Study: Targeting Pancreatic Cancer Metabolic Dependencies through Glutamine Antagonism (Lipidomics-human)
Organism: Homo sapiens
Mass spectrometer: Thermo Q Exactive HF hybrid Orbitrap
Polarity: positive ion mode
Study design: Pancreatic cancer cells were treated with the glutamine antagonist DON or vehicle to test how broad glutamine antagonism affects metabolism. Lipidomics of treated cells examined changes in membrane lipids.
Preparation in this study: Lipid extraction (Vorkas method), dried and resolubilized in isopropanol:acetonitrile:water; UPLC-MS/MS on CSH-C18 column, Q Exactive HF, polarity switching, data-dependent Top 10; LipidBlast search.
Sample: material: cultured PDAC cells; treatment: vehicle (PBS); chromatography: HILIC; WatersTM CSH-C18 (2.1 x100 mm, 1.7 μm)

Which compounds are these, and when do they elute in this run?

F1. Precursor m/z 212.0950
strong (>30%): 212.095 [precursor]
weak (<5%): 51.960 58.066 [C3H8N+ loss of C4H10O4S] 72.081 [C4H10N+ loss of C3H8O4S] 88.077 [C4H10NO+ loss of C3H8O3S] 90.092 [C4H12NO+ loss of C3H6O3S] 123.011 [C3H7O3S+ loss of C4H11NO] 130.096 148.011 168.069 [C5H14NO3S+ loss of C2H4O]
F2. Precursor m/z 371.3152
strong (>30%): 111.044 [C6H7O2+] 129.055 [C6H9O3+] 147.065 [C6H11O4+]
medium (5-30%): 55.055 [C4H7+] 57.071 [C4H9+] 71.086 [C5H11+] 83.050 [C5H7O+] 101.060 [C5H9O2+] 241.179 259.191 [C14H27O4+ loss of C8H16]
F3. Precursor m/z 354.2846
strong (>30%): 103.076 [C5H11O2+]
medium (5-30%): 59.050 [C3H7O+] 87.045 [C4H7O2+] 175.133 [C9H19O3+ loss of C8H21NO3] 354.285 [precursor]
weak (<5%): 101.096 119.071 163.132 301.825
F4. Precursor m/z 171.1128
strong (>30%): 125.108 [C7H13N2+ loss of CH2O2] 171.113 [precursor]
medium (5-30%): 54.014 84.875 86.970 154.087 [C8H12NO2+ loss of NH3]
F5. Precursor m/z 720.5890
strong (>30%): 184.073 [C5H15NO4P+] 720.587 [precursor]
medium (5-30%): 71.074 86.097 [C5H12N+] 98.985 [H4O4P+] 125.000 [C2H6O4P+]
weak (<5%): 60.082 104.108 185.077
F6. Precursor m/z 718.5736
strong (>30%): 184.073 [C5H15NO4P+] 718.574 [precursor]
medium (5-30%): 71.074 86.097 [C5H12N+] 98.985 [H4O4P+] 125.000 [C2H6O4P+]
weak (<5%): 60.082 104.107
F7. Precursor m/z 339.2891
strong (>30%): 339.290 [precursor]
medium (5-30%): 55.055 [C4H7+] 57.034 [C3H5O+] 67.055 [C5H7+] 69.071 [C5H9+] 81.071 [C6H9+] 83.086 [C6H11+] 95.086 [C7H11+] 97.102 [C7H13+] 135.117 [C10H15+]
F8. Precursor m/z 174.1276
strong (>30%): 174.128 [precursor]
medium (5-30%): 117.057 [C8H7N+•] 118.065 [C8H8N+ loss of C4H8] 132.081 [C9H10N+ loss of C3H6] 144.081 [C10H10N+ loss of C2H6] 158.096 [C11H12N+ loss of CH4] 159.104 [C11H13N+•]
weak (<5%): 91.055 [C7H7+ loss of C5H9N] 130.065 [C9H8N+ loss of C3H8] 145.089 [C10H11N+•]
F9. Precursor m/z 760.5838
strong (>30%): 184.073 [C5H15NO4P+] 760.584 [precursor]
medium (5-30%): 71.074 86.097 [C5H12N+] 98.985 [H4O4P+] 125.000 [C2H6O4P+]
weak (<5%): 60.082 104.107

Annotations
F1 (212.0950): Ion formula C7H18NO4S+; adduct and structure open. Likely class: Organic sulfonic acids and derivatives. Observed at 20 s.
F2 (371.3152): Level 2: Di(2-ethylhexyl) adipate | C22H42O4 | [M+H]+ | CCCCC(CC)COC(=O)CCCCC(=O)OCC(CC)CCCC. Belongs to Lipids and lipid-like molecules / Fatty Acyls. Observed at 140 s.
F3 (354.2846): Likely formula C17H36O6 ([M+NH4]+, ion C17H40NO6+). Likely class: Organooxygen compounds. Observed at 12 s.
Candidates for C17H36O6 [M+NH4]+, with the chance of each: CCCCOCCOCCOCOCCOCCOCCCC: 24% | other: 76%
F4 (171.1128): Ion formula C8H15N2O2+; adduct and structure open. Likely class: Carboxylic acids and derivatives. Observed at 136 s.
F5 (720.5890): Lipid: PC O-32:0 (C40H82NO7P, [M+H]+). Observed at 147 s.
F6 (718.5736): [M+H]+ of PC O-32:1, C40H80NO7P (rule-based lipid annotation). Only the total of carbons and double bonds is known. Observed at 145 s.
F7 (339.2891): Likely formula C21H40O4 ([M+H-H2O]+, ion C21H39O3+). Likely class: Glycerolipids. Observed at 140 s.
F8 (174.1276): Neutral formula C12H15N ([M+H]+); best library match 2,2,4-Trimethyl-1,2-dihydroquinoline, SMILES CC1=CC(C)(C)Nc2ccccc21. Belongs to Organoheterocyclic compounds / Quinolines and derivatives. Observed at 145 s.
F9 (760.5838): phosphatidylcholine; PC 34:1; C42H82NO8P; [M+H]+. Observed at 143 s.
